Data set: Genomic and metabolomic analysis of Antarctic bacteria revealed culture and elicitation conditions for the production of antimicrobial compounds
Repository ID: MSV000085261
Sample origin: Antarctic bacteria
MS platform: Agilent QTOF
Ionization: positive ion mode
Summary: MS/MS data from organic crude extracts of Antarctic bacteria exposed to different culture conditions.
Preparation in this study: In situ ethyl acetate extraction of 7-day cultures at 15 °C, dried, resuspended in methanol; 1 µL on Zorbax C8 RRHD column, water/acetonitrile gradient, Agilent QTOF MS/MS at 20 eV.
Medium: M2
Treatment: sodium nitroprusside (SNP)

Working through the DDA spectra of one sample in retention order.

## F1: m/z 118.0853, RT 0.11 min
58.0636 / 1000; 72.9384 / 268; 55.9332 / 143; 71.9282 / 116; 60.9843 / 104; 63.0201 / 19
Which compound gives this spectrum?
Composition C5H12NO2+; not identified further. Likely class: Carboxylic acids and derivatives.
Peak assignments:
  58.0636 = C3H8N+ (loss of C2H4O2)

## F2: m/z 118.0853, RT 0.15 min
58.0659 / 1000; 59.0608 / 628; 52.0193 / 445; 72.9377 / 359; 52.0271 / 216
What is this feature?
Composition C5H12NO2+; not identified further.
Peak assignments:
  52.0193 = C3H2N+ (loss of C2H10O2)
  58.0659 = C3H8N+ (loss of C2H4O2)

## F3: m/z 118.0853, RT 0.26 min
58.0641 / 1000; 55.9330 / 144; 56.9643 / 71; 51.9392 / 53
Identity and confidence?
Composition C5H12NO2+; not identified further. Likely class: Carboxylic acids and derivatives.
Peak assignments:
  58.0641 = C3H8N+ (loss of C2H4O2)

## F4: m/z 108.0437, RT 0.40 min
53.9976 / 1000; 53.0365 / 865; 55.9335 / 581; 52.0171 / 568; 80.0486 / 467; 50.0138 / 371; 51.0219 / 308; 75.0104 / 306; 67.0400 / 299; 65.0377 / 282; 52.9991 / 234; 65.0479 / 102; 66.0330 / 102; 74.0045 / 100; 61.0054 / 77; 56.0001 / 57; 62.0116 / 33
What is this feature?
Ion C6H6NO+, likely [M+H]+ of C6H5NO; structure open.
Peak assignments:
  51.0219 = C4H3+ (loss of C2H3NO)
  52.0171 = C3H2N+ (loss of C3H4O)
  53.9976 = C2NO+ (loss of C4H6)
  65.0377 = C5H5+ (loss of HNCO)
  66.0330 = C4H4N+ (loss of C2H2O)
  80.0486 = C5H6N+ (loss of CO)

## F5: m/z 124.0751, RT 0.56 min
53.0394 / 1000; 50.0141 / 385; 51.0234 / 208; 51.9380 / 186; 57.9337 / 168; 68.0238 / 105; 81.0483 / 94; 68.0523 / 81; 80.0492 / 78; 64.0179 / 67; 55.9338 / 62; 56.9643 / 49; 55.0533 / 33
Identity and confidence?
Composition C7H10NO+; not identified further.
Peak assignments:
  51.0234 = C4H3+ (loss of C3H7NO)
  53.0394 = C4H5+ (loss of C3H5NO)
  64.0179 = C4H2N+ (loss of C3H8O)
  80.0492 = C5H6N+ (loss of C2H4O)
